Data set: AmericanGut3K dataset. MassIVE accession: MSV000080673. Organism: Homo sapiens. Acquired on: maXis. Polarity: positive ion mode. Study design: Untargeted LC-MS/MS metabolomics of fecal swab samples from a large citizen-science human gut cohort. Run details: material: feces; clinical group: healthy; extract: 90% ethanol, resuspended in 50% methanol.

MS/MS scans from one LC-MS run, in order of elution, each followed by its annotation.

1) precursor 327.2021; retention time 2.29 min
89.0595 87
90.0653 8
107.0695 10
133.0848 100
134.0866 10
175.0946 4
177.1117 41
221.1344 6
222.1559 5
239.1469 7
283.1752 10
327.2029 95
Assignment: Composition C14H31O8+; not identified further. Likely class: Organooxygen compounds.
Annotated peaks: 89.0595 C4H9O2+ | 107.0695 C4H11O3+ | 239.1469 C10H23O6+ (C4H8O2 lost) | 283.1752 C12H27O7+ (C2H4O lost) | 327.2029 precursor

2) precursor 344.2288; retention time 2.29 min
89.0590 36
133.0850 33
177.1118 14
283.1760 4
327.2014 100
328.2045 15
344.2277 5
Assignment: heptaethylene glycol, OCCOCCOCCOCCOCCOCCOCCO; C14H30O8, [M+NH4]+. No standard was run. Likely class: Organooxygen compounds.
Possible structures for C14H30O8 [M+NH4]+ (probability): heptaethylene glycol, OCCOCCOCCOCCOCCOCCOCCO, p=0.97 | something else, p=0.03
Annotated peaks: 89.0590 C4H9O2+ from *CCOCCO | 283.1760 C12H27O7+ from *OCCOCCOCCOCCOCCOCCO | 327.2014 C14H31O8+ (NH3 lost) | 344.2277 precursor

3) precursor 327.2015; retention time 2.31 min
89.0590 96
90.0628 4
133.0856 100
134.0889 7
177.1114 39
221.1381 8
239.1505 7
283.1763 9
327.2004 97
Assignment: Composition C14H31O8+; not identified further. Likely class: Organooxygen compounds.
Annotated peaks: 89.0590 C4H9O2+ | 221.1381 C10H21O5+ | 283.1763 C12H27O7+ (C2H4O lost) | 327.2004 precursor

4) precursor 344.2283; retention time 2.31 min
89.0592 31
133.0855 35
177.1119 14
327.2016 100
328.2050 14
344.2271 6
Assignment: heptaethylene glycol, OCCOCCOCCOCCOCCOCCOCCO; C14H30O8, [M+NH4]+. No standard was run. Likely class: Organooxygen compounds.
Possible structures for C14H30O8 [M+NH4]+ (probability): heptaethylene glycol, OCCOCCOCCOCCOCCOCCOCCO, p=0.97 | something else, p=0.03
Annotated peaks: 89.0592 C4H9O2+ from *CCOCCO | 327.2016 C14H31O8+ (NH3 lost) | 344.2271 precursor

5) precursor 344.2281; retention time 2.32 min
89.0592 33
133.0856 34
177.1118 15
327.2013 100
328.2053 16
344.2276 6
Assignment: heptaethylene glycol, OCCOCCOCCOCCOCCOCCOCCO; C14H30O8, [M+NH4]+. No standard was run. Likely class: Organooxygen compounds.
Possible structures for C14H30O8 [M+NH4]+ (probability): heptaethylene glycol, OCCOCCOCCOCCOCCOCCOCCO, p=0.97 | something else, p=0.03
Annotated peaks: 89.0592 C4H9O2+ from *CCOCCO | 327.2013 C14H31O8+ (NH3 lost) | 344.2276 precursor

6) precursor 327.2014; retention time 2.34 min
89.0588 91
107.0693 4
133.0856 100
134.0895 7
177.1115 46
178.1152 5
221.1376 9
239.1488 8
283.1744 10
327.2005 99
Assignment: Composition C14H31O8+; not identified further. Likely class: Organooxygen compounds.
Annotated peaks: 89.0588 C4H9O2+ | 107.0693 C4H11O3+ | 221.1376 C10H21O5+ | 239.1488 C10H23O6+ (C4H8O2 lost) | 283.1744 C12H27O7+ (C2H4O lost) | 327.2005 precursor

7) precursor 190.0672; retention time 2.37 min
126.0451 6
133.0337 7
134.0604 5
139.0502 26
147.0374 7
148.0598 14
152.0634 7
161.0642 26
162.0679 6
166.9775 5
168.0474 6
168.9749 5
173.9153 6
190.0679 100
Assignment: Unknown.

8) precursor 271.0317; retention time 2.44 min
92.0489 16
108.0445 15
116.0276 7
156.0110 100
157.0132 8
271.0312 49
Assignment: Level 2: sulfamethizole | C9H10N4O2S2 | [M+H]+ | Cc1nnc(NS(=O)(=O)c2ccc(N)cc2)s1.
Annotated peaks: 92.0489 C6H6N+ from *c1ccc(N)cc1 | 108.0445 C6H6NO+ | 116.0276 C3H6N3S+ | 156.0110 C6H6NO2S+ from *S(=O)(=O)c1ccc(N)cc1 | 271.0312 precursor

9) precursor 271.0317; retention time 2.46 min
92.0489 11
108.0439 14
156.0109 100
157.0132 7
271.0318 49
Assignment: [M+H]+, C9H10N4O2S2, Cc1nnc(NS(=O)(=O)c2ccc(N)cc2)s1, sulfamethizole [level 2].
Annotated peaks: 92.0489 C6H6N+ from *c1ccc(N)cc1 | 108.0439 C6H6NO+ | 156.0109 C6H6NO2S+ from *S(=O)(=O)c1ccc(N)cc1 | 271.0318 precursor

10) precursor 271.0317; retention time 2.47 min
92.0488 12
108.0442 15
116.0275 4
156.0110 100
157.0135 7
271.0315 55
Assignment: Level 2: sulfamethizole | C9H10N4O2S2 | [M+H]+ | Cc1nnc(NS(=O)(=O)c2ccc(N)cc2)s1.
Annotated peaks: 92.0488 C6H6N+ from *c1ccc(N)cc1 | 108.0442 C6H6NO+ | 116.0275 C3H6N3S+ | 156.0110 C6H6NO2S+ from *S(=O)(=O)c1ccc(N)cc1 | 271.0315 precursor

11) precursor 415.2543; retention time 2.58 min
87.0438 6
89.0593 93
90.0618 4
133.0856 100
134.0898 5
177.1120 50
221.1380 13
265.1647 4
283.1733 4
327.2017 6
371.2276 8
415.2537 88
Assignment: Putatively Nonaethylene glycol (C18H38O10, [M+H]+): OCCOCCOCCOCCOCCOCCOCCOCCOCCO.
Annotated peaks: 87.0438 C4H7O2+ | 89.0593 C4H9O2+ from *CCOCCO | 221.1380 C10H21O5+ from *CCOCCOCCOCCOCCO | 265.1647 C12H25O6+ from *CCOCCOCCOCCOCCOCCO | 283.1733 C12H27O7+ from *OCCOCCOCCOCCOCCOCCO | 327.2017 C14H31O8+ from *OCCOCCOCCOCCOCCOCCOCCO | 371.2276 C16H35O9+ (C2H4O lost) | 415.2537 precursor

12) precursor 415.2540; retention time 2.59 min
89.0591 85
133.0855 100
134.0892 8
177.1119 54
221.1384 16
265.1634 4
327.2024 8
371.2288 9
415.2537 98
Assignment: C18H38O10, seen as [M+H]+. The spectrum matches Nonaethylene glycol, OCCOCCOCCOCCOCCOCCOCCOCCOCCO (MSI level 2). Compound class: Organooxygen compounds.
Annotated peaks: 89.0591 C4H9O2+ from *CCOCCO | 221.1384 C10H21O5+ from *CCOCCOCCOCCOCCO | 265.1634 C12H25O6+ from *CCOCCOCCOCCOCCOCCO | 327.2024 C14H31O8+ from *OCCOCCOCCOCCOCCOCCOCCO | 371.2288 C16H35O9+ (C2H4O lost) | 415.2537 precursor

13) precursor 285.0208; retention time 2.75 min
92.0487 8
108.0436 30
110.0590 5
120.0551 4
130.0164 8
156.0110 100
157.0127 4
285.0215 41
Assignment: Neutral formula C10H9ClN4O2S ([M+H]+); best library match Sulfachloropyridazine, SMILES c1cc(N)ccc1S(=O)(=O)Nc1ccc(Cl)nn1. Could also be Sulfaclozine (Nc1ccc(S(=O)(=O)Nc2cncc(Cl)n2)cc1). Belongs to Benzenoids > Benzene and substituted derivatives.
Annotated peaks: 92.0487 C6H6N+ | 108.0436 C6H6NO+ | 110.0590 C6H8NO+ | 130.0164 C4H5ClN3+ | 156.0110 C6H6NO2S+ | 285.0215 precursor

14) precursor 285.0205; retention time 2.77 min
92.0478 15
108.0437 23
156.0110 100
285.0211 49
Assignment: Sulfachloropyridazine, Nc1ccc(S(=O)(=O)Nc2ccc(Cl)nn2)cc1; C10H9ClN4O2S, [M+H]+. No standard was run. Likely class: Benzene and substituted derivatives.
Possible structures for C10H9ClN4O2S [M+H]+ (probability): Sulfachloropyridazine, Nc1ccc(S(=O)(=O)Nc2ccc(Cl)nn2)cc1, p=0.91 | Sulfaclozine, Nc1ccc(S(=O)(=O)Nc2cncc(Cl)n2)cc1, p=0.04 | something else, p=0.05
Annotated peaks: 108.0437 C6H6NO+ | 156.0110 C6H6NO2S+ from *S(=O)(=O)c1ccc(N)cc1 | 285.0211 precursor

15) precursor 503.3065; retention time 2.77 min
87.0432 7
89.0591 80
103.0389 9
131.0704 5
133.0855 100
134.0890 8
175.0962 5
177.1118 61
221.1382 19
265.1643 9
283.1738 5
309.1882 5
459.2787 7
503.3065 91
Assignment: [M+H]+ of undecaethylene glycol (C22H46O12); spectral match. OCCOCCOCCOCCOCCOCCOCCOCCOCCOCCOCCO. Compound class: Organic oxygen compounds > Organooxygen compounds.
Annotated peaks: 87.0432 C4H7O2+ | 89.0591 C4H9O2+ from *CCOCCO | 131.0704 C6H11O3+ | 175.0962 C8H15O4+ | 221.1382 C10H21O5+ from *CCOCCOCCOCCOCCO | 265.1643 C12H25O6+ from *CCOCCOCCOCCOCCOCCO | 283.1738 C12H27O7+ from *OCCOCCOCCOCCOCCOCCO | 503.3065 precursor

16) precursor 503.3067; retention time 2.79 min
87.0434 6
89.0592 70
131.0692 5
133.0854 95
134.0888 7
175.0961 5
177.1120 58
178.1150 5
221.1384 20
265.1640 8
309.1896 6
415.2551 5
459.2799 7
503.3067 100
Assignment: undecaethylene glycol, C22H46O12, [M+H]+, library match (level 2). SMILES OCCOCCOCCOCCOCCOCCOCCOCCOCCOCCOCCO. Class: Organic oxygen compounds / Organooxygen compounds.
Annotated peaks: 87.0434 C4H7O2+ | 89.0592 C4H9O2+ from *CCOCCO | 131.0692 C6H11O3+ | 175.0961 C8H15O4+ | 221.1384 C10H21O5+ from *CCOCCOCCOCCOCCO | 265.1640 C12H25O6+ from *CCOCCOCCOCCOCCOCCO | 503.3067 precursor

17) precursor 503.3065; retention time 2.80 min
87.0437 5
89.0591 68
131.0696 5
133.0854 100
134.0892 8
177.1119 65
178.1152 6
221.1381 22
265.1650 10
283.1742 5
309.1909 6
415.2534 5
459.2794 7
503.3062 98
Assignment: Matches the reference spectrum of undecaethylene glycol. Formula C22H46O12, ion [M+H]+, structure O(CCOCCOCCOCCO)CCOCCOCCOCCOCCOCCOCCO. Class: Organic oxygen compounds / Organooxygen compounds.
Annotated peaks: 87.0437 C4H7O2+ | 89.0591 C4H9O2+ from *CCOCCO | 131.0696 C6H11O3+ | 221.1381 C10H21O5+ from *CCOCCOCCOCCOCCO | 265.1650 C12H25O6+ from *CCOCCOCCOCCOCCOCCO | 283.1742 C12H27O7+ from *OCCOCCOCCOCCOCCOCCO | 503.3062 precursor

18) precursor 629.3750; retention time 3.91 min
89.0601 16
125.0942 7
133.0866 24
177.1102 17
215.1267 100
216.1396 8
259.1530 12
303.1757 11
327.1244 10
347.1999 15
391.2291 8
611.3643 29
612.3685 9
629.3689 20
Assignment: C29H57O14+; most likely C29H56O14 as [M+H]+. No structure assigned.
Possible structures for C29H56O14 [M+H]+ (probability): O=C(O)CCCCCCCC(=O)OCCOCCOCCOCCOCCOCCOCCOCCOCCOCCO (in silico), p=0.20 | something else, p=0.80
Annotated peaks: 89.0601 C4H9O2+ | 215.1267 C11H19O4+ | 259.1530 C13H23O5+ | 611.3643 C29H55O13+ (H2O lost) | 629.3689 precursor

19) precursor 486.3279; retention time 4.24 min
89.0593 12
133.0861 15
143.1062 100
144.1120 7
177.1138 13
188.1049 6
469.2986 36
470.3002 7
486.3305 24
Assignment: C22H48NO10+; most likely C22H44O10 as [M+NH4]+. No structure assigned.
Possible structures for C22H44O10 [M+NH4]+ (probability): CCCCCC(=O)OCCOCCOCCOCCOCCOCCOCCOCCO, p=0.45 | something else, p=0.55
Annotated peaks: 89.0593 C4H9O2+ | 143.1062 C8H15O2+ | 469.2986 C22H45O10+ (NH3 lost) | 486.3305 precursor

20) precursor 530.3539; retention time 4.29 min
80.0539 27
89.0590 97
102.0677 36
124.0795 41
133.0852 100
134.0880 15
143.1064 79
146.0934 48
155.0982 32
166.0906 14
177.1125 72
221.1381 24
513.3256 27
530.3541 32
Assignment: C24H52NO11+; most likely C24H48O11 as [M+NH4]+. No structure assigned.
Possible structures for C24H48O11 [M+NH4]+ (probability): CCCCCC(=O)OCCOCCOCCOCCOCCOCCOCCOCCOCCO, p=0.23 | something else, p=0.77
Annotated peaks: 89.0590 C4H9O2+ | 143.1064 C8H15O2+ | 221.1381 C10H21O5+ | 513.3256 C24H49O11+ (NH3 lost) | 530.3541 precursor

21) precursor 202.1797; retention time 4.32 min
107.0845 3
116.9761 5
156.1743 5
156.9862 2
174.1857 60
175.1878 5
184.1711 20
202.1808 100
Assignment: C11H24NO2+; most likely C11H23NO2 as [M+H]+. No structure assigned.
Possible structures for C11H23NO2 [M+H]+ (probability): CCCCCCCCN(C=O)CCO (in silico), p=0.18 | something else, p=0.82
Annotated peaks: 107.0845 C8H11+ (C3H13NO2 lost) | 156.1743 C10H22N+ (CH2O2 lost) | 174.1857 C10H24NO+ (CO lost) | 202.1808 precursor

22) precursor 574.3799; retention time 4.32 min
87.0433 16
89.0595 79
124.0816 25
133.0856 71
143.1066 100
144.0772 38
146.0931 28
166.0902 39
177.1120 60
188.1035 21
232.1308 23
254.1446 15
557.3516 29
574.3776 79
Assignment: C26H56NO12+; most likely C26H52O12 as [M+NH4]+. No structure assigned.
Possible structures for C26H52O12 [M+NH4]+ (probability): CCCCCC(=O)OCCOCCOCCOCCOCCOCCOCCOCCOCCOCCO, p=0.10 | something else, p=0.90
Annotated peaks: 87.0433 C4H7O2+ | 89.0595 C4H9O2+ | 143.1066 C8H15O2+ | 557.3516 C26H53O12+ (NH3 lost) | 574.3776 precursor

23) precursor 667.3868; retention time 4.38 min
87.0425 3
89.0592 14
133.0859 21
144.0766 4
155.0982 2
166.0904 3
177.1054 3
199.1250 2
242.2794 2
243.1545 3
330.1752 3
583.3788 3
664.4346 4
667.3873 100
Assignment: Composition C30H60NaO14+; not identified further. This ion alone may not settle the call.
Annotated peaks: 89.0592 C4H9O2+ | 667.3873 precursor

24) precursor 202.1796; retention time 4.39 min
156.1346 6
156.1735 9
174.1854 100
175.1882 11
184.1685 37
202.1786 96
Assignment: C11H24NO2+; most likely C11H23NO2 as [M+H]+. No structure assigned.
Possible structures for C11H23NO2 [M+H]+ (probability): CCCCCCCCN(C=O)CCO (in silico), p=0.18 | something else, p=0.82
Annotated peaks: 156.1735 C10H22N+ (CH2O2 lost) | 174.1854 C10H24NO+ (CO lost) | 184.1685 C11H22NO+ (H2O lost) | 202.1786 precursor

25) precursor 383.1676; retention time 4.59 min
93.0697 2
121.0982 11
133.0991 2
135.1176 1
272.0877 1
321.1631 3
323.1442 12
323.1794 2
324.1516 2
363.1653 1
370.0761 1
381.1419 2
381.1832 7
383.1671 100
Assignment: C17H28NaO8+; most likely C17H28O8 as [M+Na]+. No structure assigned. Likely class: Carboxylic acids and derivatives.
Possible structures for C17H28O8 [M+Na]+ (probability): 4,6,8-triacetyloxynonan-2-yl acetate, CC(=O)OC(C)CC(CC(CC(C)OC(C)=O)OC(C)=O)OC(C)=O, p=0.30 | [5-acetyloxy-3,3-bis(2-acetyloxyethyl)pentyl] acetate, CC(=O)OCCC(CCOC(C)=O)(CCOC(C)=O)CCOC(C)=O, p=0.20 | [(2R,3R,4R,5S)-3,4,5-triacetyloxynonan-2-yl] acetate, CCCCC(OC(C)=O)C(OC(C)=O)C(OC(C)=O)C(C)OC(C)=O, p=0.07 | [(2S,3S,4R)-2,3,4-triacetyloxynonyl] acetate, CCCCCC(OC(C)=O)C(OC(C)=O)C(COC(C)=O)OC(C)=O, p=0.04 | something else, p=0.39
Annotated peaks: 93.0697 C7H9+ | 323.1442 C15H24NaO6+ (C2H4O2 lost) | 383.1671 precursor

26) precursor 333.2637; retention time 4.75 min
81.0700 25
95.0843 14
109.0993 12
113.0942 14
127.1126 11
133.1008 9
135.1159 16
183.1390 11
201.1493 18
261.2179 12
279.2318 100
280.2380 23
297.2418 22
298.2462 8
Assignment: C18H37O5+; most likely C18H36O5 as [M+H]+. No structure assigned. Likely class: Fatty Acyls.
Possible structures for C18H36O5 [M+H]+ (probability): 10,11,12-trihydroxyoctadecanoic acid, CCCCCCC(O)C(O)C(O)CCCCCCCCC(=O)O, p=0.09 | 9,11,12-trihydroxyoctadecanoic acid, CCCCCCC(O)C(O)CC(O)CCCCCCCC(=O)O, p=0.04 | 9,10,12-trihydroxyoctadecanoic acid, CCCCCCC(O)CC(O)C(O)CCCCCCCC(=O)O, p=0.04 | Isophloionolic acid, O=C(O)CCCCCCCC(O)C(O)CCCCCCCCO, p=0.03 | something else, p=0.80
Annotated peaks: 81.0700 C6H9+ | 95.0843 C7H11+ | 135.1159 C10H15+ | 201.1493 C11H21O3+ | 279.2318 C18H31O2+ (3 H2O lost) | 297.2418 C18H33O3+ (2 H2O lost)

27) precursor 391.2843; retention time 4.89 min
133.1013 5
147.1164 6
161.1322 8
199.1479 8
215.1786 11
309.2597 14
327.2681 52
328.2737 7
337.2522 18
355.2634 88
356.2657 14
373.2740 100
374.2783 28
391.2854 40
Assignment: Formula C24H38O4, ion [M+H]+. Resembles 12-Ketolithocholic acid (CC(CCC(=O)O)C1CCC2C3CCC4CC(O)CCC4(C)C3CC(=O)C12C) but not peak for peak; possibly an isomer. Alternative with the same formula: 3a,7k-chenodeoxy-cholic-acid (CC(CCC(=O)O)C1CCC2C3C(=O)CC4CC(O)CCC4(C)C3CCC12C). Belongs to Steroids and steroid derivatives.
Annotated peaks: 161.1322 C12H17+ | 199.1479 C15H19+ | 215.1786 C16H23+ | 327.2681 C23H35O+ (CH2O2 + H2O lost) | 337.2522 C24H33O+ (3 H2O lost) | 355.2634 C24H35O2+ (2 H2O lost) | 373.2740 C24H37O3+ (H2O lost) | 391.2854 precursor

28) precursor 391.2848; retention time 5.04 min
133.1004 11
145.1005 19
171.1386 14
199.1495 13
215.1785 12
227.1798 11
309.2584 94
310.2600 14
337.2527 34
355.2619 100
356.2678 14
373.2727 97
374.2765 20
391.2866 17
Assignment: C24H38O4, [M+H]+: 12-Ketolithocholic acid or an isomer (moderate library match). CC(CCC(=O)O)C1CCC2C3CCC4CC(O)CCC4(C)C3CC(=O)C12C. Belongs to Lipids and lipid-like molecules / Steroids and steroid derivatives.
Annotated peaks: 145.1005 C11H13+ | 215.1785 C16H23+ | 227.1798 C17H23+ | 309.2584 C23H33+ (CH6O4 lost) | 337.2527 C24H33O+ (3 H2O lost) | 355.2619 C24H35O2+ (2 H2O lost) | 373.2727 C24H37O3+ (H2O lost) | 391.2866 precursor

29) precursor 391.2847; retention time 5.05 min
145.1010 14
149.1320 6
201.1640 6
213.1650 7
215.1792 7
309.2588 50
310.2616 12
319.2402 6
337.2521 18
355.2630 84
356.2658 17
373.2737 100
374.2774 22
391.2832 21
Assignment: Putatively 12-Ketolithocholic acid (C24H38O4, [M+H]+): CC(CCC(=O)O)C1CCC2C3CCC4CC(O)CCC4(C)C3CC(=O)C12C. Compound class: Lipids and lipid-like molecules > Steroids and steroid derivatives.
Annotated peaks: 145.1010 C11H13+ | 149.1320 C11H17+ | 201.1640 C15H21+ | 215.1792 C16H23+ | 309.2588 C23H33+ (CH6O4 lost) | 319.2402 C24H31+ (H8O4 lost) | 337.2521 C24H33O+ (3 H2O lost) | 355.2630 C24H35O2+ (2 H2O lost) | 373.2737 C24H37O3+ (H2O lost) | 391.2832 precursor

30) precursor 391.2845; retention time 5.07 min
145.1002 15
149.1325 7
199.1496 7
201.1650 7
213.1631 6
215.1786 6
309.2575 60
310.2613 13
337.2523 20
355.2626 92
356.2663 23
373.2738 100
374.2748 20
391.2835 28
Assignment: Putatively 12-Ketolithocholic acid (C24H38O4, [M+H]+): C1CC(C(C)CCC(=O)O)C2(C)C(=O)CC3C(CCC4CC(O)CCC43C)C12.
Annotated peaks: 145.1002 C11H13+ | 149.1325 C11H17+ | 213.1631 C16H21+ | 215.1786 C16H23+ | 309.2575 C23H33+ (CH6O4 lost) | 337.2523 C24H33O+ (3 H2O lost) | 355.2626 C24H35O2+ (2 H2O lost) | 373.2738 C24H37O3+ (H2O lost) | 391.2835 precursor

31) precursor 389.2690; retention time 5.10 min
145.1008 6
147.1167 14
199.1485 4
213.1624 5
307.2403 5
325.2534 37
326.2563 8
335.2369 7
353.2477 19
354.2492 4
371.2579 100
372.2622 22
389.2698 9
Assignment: Composition C24H37O4+; not identified further. Likely class: Steroids and steroid derivatives.
Annotated peaks: 145.1008 C11H13+ | 147.1167 C11H15+ | 199.1485 C15H19+ | 213.1624 C16H21+ | 307.2403 C23H31+ (CH6O4 lost) | 325.2534 C23H33O+ (CH2O2 + H2O lost) | 335.2369 C24H31O+ (3 H2O lost) | 353.2477 C24H33O2+ (2 H2O lost) | 371.2579 C24H35O3+ (H2O lost) | 389.2698 precursor

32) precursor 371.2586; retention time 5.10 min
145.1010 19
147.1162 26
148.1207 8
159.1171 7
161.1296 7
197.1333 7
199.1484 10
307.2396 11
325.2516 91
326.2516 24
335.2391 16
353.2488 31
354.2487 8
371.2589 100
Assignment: Composition C24H35O3+; not identified further. Likely class: Steroids and steroid derivatives. May be an in-source fragment.
Annotated peaks: 145.1010 C11H13+ | 147.1162 C11H15+ | 159.1171 C12H15+ | 197.1333 C15H17+ | 199.1484 C15H19+ | 307.2396 C23H31+ (CH2O2 + H2O lost) | 325.2516 C23H33O+ (CH2O2 lost) | 353.2488 C24H33O2+ (H2O lost) | 371.2589 precursor

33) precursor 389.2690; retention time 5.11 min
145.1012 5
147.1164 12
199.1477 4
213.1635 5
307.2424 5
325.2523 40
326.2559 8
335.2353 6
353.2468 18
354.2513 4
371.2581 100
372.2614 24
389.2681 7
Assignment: Composition C24H37O4+; not identified further. Likely class: Steroids and steroid derivatives.
Annotated peaks: 145.1012 C11H13+ | 147.1164 C11H15+ | 199.1477 C15H19+ | 213.1635 C16H21+ | 307.2424 C23H31+ (CH6O4 lost) | 325.2523 C23H33O+ (CH2O2 + H2O lost) | 335.2353 C24H31O+ (3 H2O lost) | 353.2468 C24H33O2+ (2 H2O lost) | 371.2581 C24H35O3+ (H2O lost) | 389.2681 precursor
